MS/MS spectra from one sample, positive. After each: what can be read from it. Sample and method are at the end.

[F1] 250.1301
232.1171; 100 C10H18NO5+ (H2O lost)
214.1055; 45
196.0966; 66 C10H14NO3+ (3 H2O lost)
186.1127; 74 C9H16NO3+ (CH2O2 + H2O lost)
178.0855; 29 C10H12NO2+ (H8O4 lost)
170.0814; 13 C8H12NO3+ (C2H8O3 lost)
168.1004; 42
163.9700; 15
162.0751; 14 C6H12NO4+ (C4H8O2 lost)
160.0824; 12
158.0726; 11
154.0863; 18 C8H12NO2+ (C2H8O4 lost)
152.0692; 12
151.0922; 12
150.0920; 34
146.0727; 11
142.0861; 38 C7H12NO2+
137.0444; 17 C4H9O5+
136.0786; 12
132.0647; 25 C5H10NO3+
131.0593; 18
130.0892; 12
128.0703; 11 C6H10NO2+
126.0549; 16 C6H8NO2+
126.0215; 11
114.0560; 12
112.0748; 33 C6H10NO+
110.0622; 15
101.0587; 33 C5H9O2+
100.0757; 20 C5H10NO+
98.0953; 12 C6H12N+
98.0602; 13 C5H8NO+
96.0788; 14
84.0807; 50 C5H10N+
84.0433; 17 C4H6NO+
70.0656; 13 C4H8N+
-> C10H20NO6+; most likely C10H19NO6 as [M+H]+. No structure assigned. Estimated probability 0.93. Elutes at 0.3 min.
Possible structures for C10H19NO6 [M+H]+ (probability): O=C(O)CCCCNCC(=O)C(O)C(O)CO (in silico): 0.06 | O=C(O)CCCCNCC1(O)OCC(O)C1O: 0.05 | not listed: 0.89

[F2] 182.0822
180.1010; 4
166.0603; 4
163.0884; 3
159.9686; 2
156.0639; 3
148.0415; 4
147.0419; 3
138.0544; 3
137.0765; 5
136.0761; 55 C8H10NO+ (CH2O2 lost)
131.9766; 7
124.0459; 4
123.0441; 43 C7H7O2+ (C2H5NO lost)
122.0583; 3
120.0468; 7
119.0487; 46 C8H7O+ (CH5NO2 lost)
118.9421; 3
118.0634; 4
115.9784; 3
113.9637; 13
110.0598; 3
109.0641; 7 C7H9O+ (C2H3NO2 lost)
107.0484; 19 C7H7O+ (C2H5NO2 lost)
105.0459; 3
103.0550; 4 C8H7+ (CH5NO3 lost)
100.9316; 4
97.9685; 19
96.0549; 5
95.0488; 41 C6H7O+ (C3H5NO2 lost)
93.0594; 4
92.0562; 11
91.0539; 100 C7H7+ (C2H5NO3 lost)
84.9577; 3
84.0819; 4
77.0377; 3 C6H5+
65.0414; 6
-> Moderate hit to Tyrosine, NC(Cc1ccc(O)cc1)C(=O)O; C9H11NO3 as [M+H]+. The formula is firmer than the structure. Could also be 3-Hydroxyphenylalanine (NC(Cc1cccc(O)c1)C(=O)O). Class: Organic acids and derivatives / Carboxylic acids and derivatives. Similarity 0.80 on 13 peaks. Elutes at 0.3 min.

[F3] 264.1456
246.1333; 7 C11H20NO5+ (H2O lost)
235.1448; 12
234.0862; 2
228.1232; 16 C11H18NO4+ (2 H2O lost)
218.1366; 8
201.1303; 9
200.1279; 100 C10H18NO3+ (CH2O2 + H2O lost)
190.0964; 3
185.0635; 3
183.1186; 4
182.1158; 22
165.1014; 3
156.1031; 3
152.0556; 11 C4H10NO5+
150.0883; 3
147.0860; 3
144.0641; 3
144.0493; 3
143.0549; 2
141.0209; 2
140.0698; 5 C7H10NO2+
135.0924; 8
133.0699; 3
131.0576; 29
128.1056; 10
127.0506; 2
122.0717; 3
116.1089; 3
114.0537; 2
110.0696; 3
98.0952; 6
87.0314; 9
86.0969; 4
85.0292; 4
84.0803; 9 C5H10N+
-> C11H22NO6+; most likely C11H21NO6 as [M+H]+. No structure assigned. Likely class: Carboxylic acids and derivatives. Estimated probability 0.95. Elutes at 0.4 min.
Possible structures for C11H21NO6 [M+H]+ (probability): CC(C)CC(NCC(=O)C(O)C(O)CO)C(=O)O: 0.19 | CC(C)CC(NCC1(O)OCC(O)C1O)C(=O)O (in silico): 0.16 | not listed: 0.65

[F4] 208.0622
174.9860; 5
163.0555; 8
162.0544; 100 C9H8NO2+ (CH2O2 lost)
144.0436; 24 C9H6NO+ (CH2O2 + H2O lost)
134.0580; 15
132.9269; 8
117.0520; 5
116.0493; 18 C8H6N+ (C2H4O4 lost)
84.9601; 12
-> C10H10NO4+; most likely C10H9NO4 as [M+H]+. No structure assigned. Likely class: Indoles and derivatives. Estimated probability 0.98. Elutes at 1.6 min.
Possible structures for C10H9NO4 [M+H]+ (probability): 2-(7-hydroxy-2-oxo-1,3-dihydroindol-3-yl)acetic acid, O=C(O)CC1C(=O)Nc2c(O)cccc21: 0.14 | 2-(6-hydroxy-2-oxo-1,3-dihydroindol-3-yl)acetic acid, O=C(O)CC1C(=O)Nc2cc(O)ccc21: 0.05 | 2-(5-hydroxy-2-oxo-1,3-dihydroindol-3-yl)acetic acid, O=C(O)CC1C(=O)Nc2ccc(O)cc21 (in silico): 0.03 | not listed: 0.78

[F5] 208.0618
176.9803; 3
163.0575; 8
162.0550; 100 C9H8NO2+ (CH2O2 lost)
148.0400; 8
144.0437; 34 C9H6NO+ (CH2O2 + H2O lost)
134.0589; 12 C8H8NO+ (C2H2O3 lost)
116.0481; 11
113.9837; 2
92.0502; 4 C6H6N+
84.9603; 6
-> C10H10NO4+; most likely C10H9NO4 as [M+H]+. No structure assigned. Likely class: Indoles and derivatives. Estimated probability 0.99. Elutes at 1.7 min.
Possible structures for C10H9NO4 [M+H]+ (probability): 2-(7-hydroxy-2-oxo-1,3-dihydroindol-3-yl)acetic acid, O=C(O)CC1C(=O)Nc2c(O)cccc21: 0.14 | 2-(6-hydroxy-2-oxo-1,3-dihydroindol-3-yl)acetic acid, O=C(O)CC1C(=O)Nc2cc(O)ccc21: 0.05 | 2-(5-hydroxy-2-oxo-1,3-dihydroindol-3-yl)acetic acid, O=C(O)CC1C(=O)Nc2ccc(O)cc21 (in silico): 0.03 | not listed: 0.78

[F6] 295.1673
295.1651; 100 C15H23N2O4+ (precursor)
262.1560; 6
249.1584; 6 C14H21N2O2+ (CH2O2 lost)
222.9487; 7
214.9180; 5
196.1166; 16
195.1120; 92 C10H15N2O2+
177.1020; 8 C10H13N2O+
136.0745; 6 C8H10NO+
133.0744; 19
121.0720; 7
101.0592; 13 C5H9O2+
95.0600; 7 C5H7N2+
84.9596; 5
-> The ion is C15H23N2O4+. Estimated probability 1.00. Elutes at 2.2 min.

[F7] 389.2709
371.2550; 21 C24H35O3+ (H2O lost)
354.2527; 13
353.2480; 100 C24H33O2+ (2 H2O lost)
341.2416; 9
335.2351; 26 C24H31O+ (3 H2O lost)
317.2296; 9
311.2025; 12
245.1551; 11
241.1595; 16 C17H21O+
235.1488; 14
227.1438; 11 C16H19O+
225.1641; 23 C17H21+
223.1496; 8
211.1480; 21 C16H19+
209.1310; 14 C16H17+
197.1323; 16 C15H17+
185.1351; 12
184.1239; 8
183.1167; 11 C14H15+
177.1310; 9
175.1154; 11
171.1163; 18 C13H15+
169.1014; 11 C13H13+
159.1162; 21 C12H15+
157.1006; 17 C12H13+
155.0851; 14 C12H11+
149.1297; 10
145.1015; 20 C11H13+
143.0877; 11
137.0950; 11 C9H13O+
131.0856; 9 C10H11+
121.1013; 10 C9H13+
119.0854; 10 C9H11+
107.0839; 9
95.0850; 20 C7H11+
93.0677; 8
-> The ion is C24H37O4+. Likely class: Steroids and steroid derivatives. Estimated probability 1.00. Elutes at 4.2 min.

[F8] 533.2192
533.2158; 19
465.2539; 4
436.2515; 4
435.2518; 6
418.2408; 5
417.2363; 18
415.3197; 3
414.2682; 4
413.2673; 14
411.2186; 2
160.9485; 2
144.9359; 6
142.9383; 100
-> No confident match or formula. Elutes at 4.6 min.

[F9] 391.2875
373.2735; 10 C24H37O3+ (H2O lost)
356.2662; 23
355.2627; 100 C24H35O2+ (2 H2O lost)
337.2528; 18 C24H33O+ (3 H2O lost)
313.2157; 9 C21H29O2+ (C3H10O2 lost)
259.1673; 9 C17H23O2+
255.2093; 9 C19H27+
254.2031; 14 C19H26+•
227.1791; 9 C17H23+
215.1798; 9 C16H23+
213.1632; 23 C16H21+
207.1386; 10 C13H19O2+
201.1628; 9 C15H21+
199.1480; 25 C15H19+
195.1381; 12 C12H19O2+
193.1218; 10 C12H17O2+
187.1484; 9 C14H19+
185.1328; 17 C14H17+
177.1273; 16 C12H17O+
175.1480; 11 C13H19+
173.1321; 24 C13H17+
161.1322; 39 C12H17+
159.1165; 69 C12H15+
157.1013; 12 C12H13+
149.1322; 15 C11H17+
147.1166; 35 C11H15+
145.1005; 21 C11H13+
135.1165; 29 C10H15+
133.1009; 22 C10H13+
131.0852; 11 C10H11+
121.1005; 15 C9H13+
119.0849; 21 C9H11+
109.1003; 13 C8H13+
107.0853; 12 C8H11+
105.0697; 14 C8H9+
95.0855; 13 C7H11+
-> C24H39O4+; most likely C24H38O4 as [M+H]+. No structure assigned. Likely class: Steroids and steroid derivatives. Estimated probability 0.81. Elutes at 4.8 min.
Possible structures (probability): CC(CCC(=O)O)C1CCC2C3CC(=O)C4CC(O)CCC4(C)C3CCC12C as [M+H]+: 0.16 | 3beta,7beta-Dihydroxychol-5-en-24-oic Acid, CC(CCC(=O)O)C1CCC2C3C(O)C=C4CC(O)CCC4(C)C3CCC12C as [M+H]+: 0.06 | Muricholic acid, CC(CCC(=O)O)C1CCC2C3C(O)C(O)C4CC(O)CCC4(C)C3CCC12C as [M+H-H2O]+: 0.04 | 12alpha-hydroxy-3-oxo-5beta-cholan-24-oate, CC(CCC(=O)O)C1CCC2C3CCC4CC(=O)CCC4(C)C3CC(O)C12C as [M+H]+: 0.04 | not listed: 0.70

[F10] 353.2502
353.2478; 54 C24H33O2+ (precursor)
335.2367; 43 C24H31O+ (H2O lost)
318.2328; 15 C24H30+•
317.2245; 36 C24H29+ (2 H2O lost)
297.1852; 38 C20H25O2+ (C4H8 lost)
285.1854; 26 C19H25O2+ (C5H8 lost)
283.1716; 24
271.1676; 43 C18H23O2+ (C6H10 lost)
267.1761; 14
261.1653; 19
253.1584; 61 C18H21O+
245.1541; 50 C16H21O2+
235.1472; 81 C18H19+
227.1432; 43 C16H19O+
225.1632; 68 C17H21+
223.1470; 22 C17H19+
211.1489; 20 C16H19+
210.1357; 21
209.1316; 53 C16H17+
199.1475; 48 C15H19+
197.1323; 38 C15H17+
196.1243; 28 C15H16+•
195.1161; 17 C15H15+
185.1322; 45 C14H17+
184.1221; 19
183.1156; 61 C14H15+
171.1161; 47 C13H15+
170.1077; 22 C13H14+•
169.1009; 38 C13H13+
159.1167; 22 C12H15+
157.1013; 67 C12H13+
155.0840; 19
145.1007; 91 C11H13+
143.0849; 100 C11H11+
123.0797; 20 C8H11O+
119.0848; 14 C9H11+
-> The ion is C24H33O2+. Likely class: Steroids and steroid derivatives. Possibly formed in the source. Estimated probability 1.00. Elutes at 4.9 min.

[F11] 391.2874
373.2716; 33 C24H37O3+ (H2O lost)
356.2692; 20
355.2634; 100 C24H35O2+ (2 H2O lost)
337.2520; 45 C24H33O+ (3 H2O lost)
328.2728; 13
327.2682; 47 C23H35O+ (CH2O2 + H2O lost)
319.2443; 33
310.2621; 15
309.2584; 45 C23H33+ (CH6O4 lost)
227.1816; 12
215.1780; 41 C16H23+
213.1633; 45 C16H21+
201.1650; 26
199.1470; 25 C15H19+
195.1386; 13 C12H19O2+
189.1639; 15 C14H21+
187.1473; 13 C14H19+
175.1463; 20
173.1335; 20
161.1325; 47 C12H17+
159.1170; 71 C12H15+
157.1004; 27 C12H13+
149.1317; 13 C11H17+
147.1172; 31 C11H15+
145.1001; 53 C11H13+
143.0861; 12 C11H11+
135.1161; 19 C10H15+
133.0990; 25
131.0856; 11 C10H11+
121.1000; 18 C9H13+
119.0852; 20 C9H11+
109.1012; 16 C8H13+
107.0846; 19 C8H11+
105.0696; 11 C8H9+
95.0847; 18 C7H11+
91.0540; 11 C7H7+
-> C24H39O4+; most likely C24H38O4 as [M+H]+. No structure assigned. Likely class: Steroids and steroid derivatives. Estimated probability 0.77. Elutes at 5.5 min.
Possible structures (probability): CC(CCC(=O)O)C1CCC2C3CC(=O)C4CC(O)CCC4(C)C3CCC12C as [M+H]+: 0.16 | 3beta,7beta-Dihydroxychol-5-en-24-oic Acid, CC(CCC(=O)O)C1CCC2C3C(O)C=C4CC(O)CCC4(C)C3CCC12C as [M+H]+: 0.06 | Muricholic acid, CC(CCC(=O)O)C1CCC2C3C(O)C(O)C4CC(O)CCC4(C)C3CCC12C as [M+H-H2O]+: 0.04 | 12alpha-hydroxy-3-oxo-5beta-cholan-24-oate, CC(CCC(=O)O)C1CCC2C3CCC4CC(=O)CCC4(C)C3CC(O)C12C as [M+H]+: 0.04 | not listed: 0.70

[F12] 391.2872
373.2734; 7 C24H37O3+ (H2O lost)
356.2668; 10
355.2630; 49 C24H35O2+ (2 H2O lost)
338.2553; 5
337.2522; 21 C24H33O+ (3 H2O lost)
327.2673; 6 C23H35O+ (CH2O2 + H2O lost)
319.2422; 8 C24H31+ (H8O4 lost)
310.2613; 21
309.2575; 100 C23H33+ (CH6O4 lost)
245.1534; 9 C16H21O2+
227.1793; 11 C17H23+
227.1432; 7
215.1789; 22 C16H23+
213.1638; 18 C16H21+
209.1327; 5 C16H17+
201.1633; 17 C15H21+
199.1478; 26 C15H19+
187.1478; 7 C14H19+
185.1325; 7 C14H17+
173.1321; 5 C13H17+
171.1162; 5 C13H15+
163.1483; 5 C12H19+
161.1319; 10 C12H17+
159.1165; 12 C12H15+
149.1322; 24 C11H17+
147.1163; 15 C11H15+
146.1042; 7
145.1009; 56 C11H13+
135.1160; 5 C10H15+
133.1008; 11 C10H13+
131.0857; 6 C10H11+
121.1011; 8 C9H13+
119.0852; 7 C9H11+
109.1009; 8 C8H13+
107.0850; 9 C8H11+
105.0698; 6 C8H9+
-> Putatively 12-Ketolithocholic acid (C24H38O4, [M+H]+): CC(CCC(=O)O)C1CCC2C3CCC4CC(O)CCC4(C)C3CC(=O)C12C. Belongs to Steroids and steroid derivatives. Elutes at 5.7 min.

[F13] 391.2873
373.2763; 6
356.2642; 12
355.2618; 43 C24H35O2+ (2 H2O lost)
337.2525; 22 C24H33O+ (3 H2O lost)
327.2690; 6 C23H35O+ (CH2O2 + H2O lost)
319.2433; 9
310.2611; 21
309.2581; 100 C23H33+ (CH6O4 lost)
245.1533; 8 C16H21O2+
227.1789; 14 C17H23+
227.1430; 8
215.1787; 21 C16H23+
213.1632; 19 C16H21+
209.1315; 6 C16H17+
201.1628; 17 C15H21+
199.1478; 30 C15H19+
187.1469; 7 C14H19+
185.1328; 8 C14H17+
173.1322; 6 C13H17+
171.1185; 7
161.1322; 11 C12H17+
159.1164; 15 C12H15+
157.1003; 7 C12H13+
149.1323; 23 C11H17+
147.1170; 14 C11H15+
146.1052; 6
145.1012; 66 C11H13+
135.1164; 6 C10H15+
133.1020; 12
131.0853; 5 C10H11+
121.1005; 8 C9H13+
119.0846; 7 C9H11+
109.1012; 7 C8H13+
107.0845; 9 C8H11+
105.0701; 7 C8H9+
95.0850; 8 C7H11+
-> Level 2: 12-Ketolithocholic acid | C24H38O4 | [M+H]+ | CC(CCC(=O)O)C1CCC2C3CCC4CC(O)CCC4(C)C3CC(=O)C12C. Class: Steroids and steroid derivatives. Elutes at 5.7 min.

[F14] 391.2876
356.2632; 18
355.2618; 66 C24H35O2+ (2 H2O lost)
337.2519; 32 C24H33O+ (3 H2O lost)
335.2376; 15
326.2579; 24
325.2520; 66
310.2567; 22
309.2579; 100 C23H33+ (CH6O4 lost)
307.2426; 21
245.1533; 16 C16H21O2+
229.1638; 19
227.1770; 14
215.1775; 44
213.1632; 39 C16H21+
211.1492; 15
201.1629; 32 C15H21+
199.1477; 51 C15H19+
197.1327; 18
185.1321; 20 C14H17+
175.1475; 17 C13H19+
173.1311; 18 C13H17+
171.1144; 17
161.1333; 42
159.1150; 43
157.1014; 21 C12H13+
149.1344; 16
147.1167; 90 C11H15+
145.1008; 94 C11H13+
135.1163; 15 C10H15+
133.1003; 33 C10H13+
121.1008; 18 C9H13+
119.0852; 16 C9H11+
109.1007; 20 C8H13+
107.0855; 34 C8H11+
105.0691; 19 C8H9+
95.0855; 16 C7H11+
-> Formula C24H38O4, ion [M+H]+. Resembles 12-Ketolithocholic acid (CC(CCC(=O)O)C1CCC2C3CCC4CC(O)CCC4(C)C3CC(=O)C12C) but not peak for peak; possibly an isomer. Belongs to Steroids and steroid derivatives. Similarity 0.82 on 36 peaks. Elutes at 5.7 min.

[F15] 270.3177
270.3154; 100 C18H40N+ (precursor)
232.9371; 1
187.2231; 2
186.2210; 34 C12H28N+ (C6H12 lost)
184.2068; 3
131.0006; 1
102.1274; 2 C6H16N+
97.9907; 1
84.9592; 1
-> The ion is C18H40N+. Likely class: Organonitrogen compounds. Estimated probability 1.00. Elutes at 6.1 min.

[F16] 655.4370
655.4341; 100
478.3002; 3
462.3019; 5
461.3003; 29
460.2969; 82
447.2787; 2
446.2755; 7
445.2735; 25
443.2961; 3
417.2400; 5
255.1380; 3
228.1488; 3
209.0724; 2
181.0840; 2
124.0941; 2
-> No confident match or formula. Elutes at 10.5 min.

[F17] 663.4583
663.4548; 12 C42H64O4P+ (precursor)
661.4797; 3
624.9832; 2
608.3925; 9
607.3912; 31 C38H56O4P+ (C4H8 lost)
553.3378; 6
552.3352; 19
551.3297; 64 C34H48O4P+
497.2696; 5
496.2715; 30
495.2675; 100 C30H40O4P+
440.2096; 6
439.2041; 24 C26H32O4P+
384.1448; 4
383.1415; 6 C22H24O4P+
359.0420; 3
327.0700; 2
197.0791; 3
158.9659; 5
151.0736; 2
80.9481; 2
-> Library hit: Tris(2,4-di-tert-butylphenyl)phosphate; C42H63O4P; [M+H]+; CC(C)(C)c1ccc(OP(=O)(Oc2ccc(C(C)(C)C)cc2C(C)(C)C)Oc2ccc(C(C)(C)C)cc2C(C)(C)C)c(C(C)(C)C)c1. Compound class: Organic acids and derivatives > Organic phosphoric acids and derivatives. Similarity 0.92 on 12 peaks. Elutes at 11.3 min.

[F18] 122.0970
122.0960; 100 C8H12N+ (precursor)
120.0804; 13
108.0761; 2
107.0721; 21 C7H9N+•
106.0646; 26 C7H8N+ (CH4 lost)
105.0442; 3
95.0695; 1
95.0488; 3
94.0641; 2 C6H8N+ (C2H4 lost)
93.0695; 1 C7H9+ (CH3N lost)
92.0494; 1 C6H6N+ (C2H6 lost)
91.0558; 1
83.0598; 1
81.0690; 3 C6H9+ (C2H3N lost)
80.0538; 2
79.0543; 15 C6H7+ (C2H5N lost)
77.0381; 8 C6H5+ (C2H7N lost)
65.0391; 1 C5H5+ (C3H7N lost)
-> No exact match. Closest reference: 3,5-Dimethylpyridine, Cc1cncc(C)c1 ([M+H]+ 108.0808), shifted by +14.0157 (+CH2). (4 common, 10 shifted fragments) Likely C8H11N, observed as [M+H]+. Likely change: one more CH2 (methylated form or homolog). The formula is firmer than the structure. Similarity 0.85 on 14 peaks. Elutes at 12.1 min.

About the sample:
Source: Mus musculus
Instrument: maXis
Run details: genotype: TH-Cre; material: feces; time: day 5 of C21; treatment: control virus (no DREADD) with C21
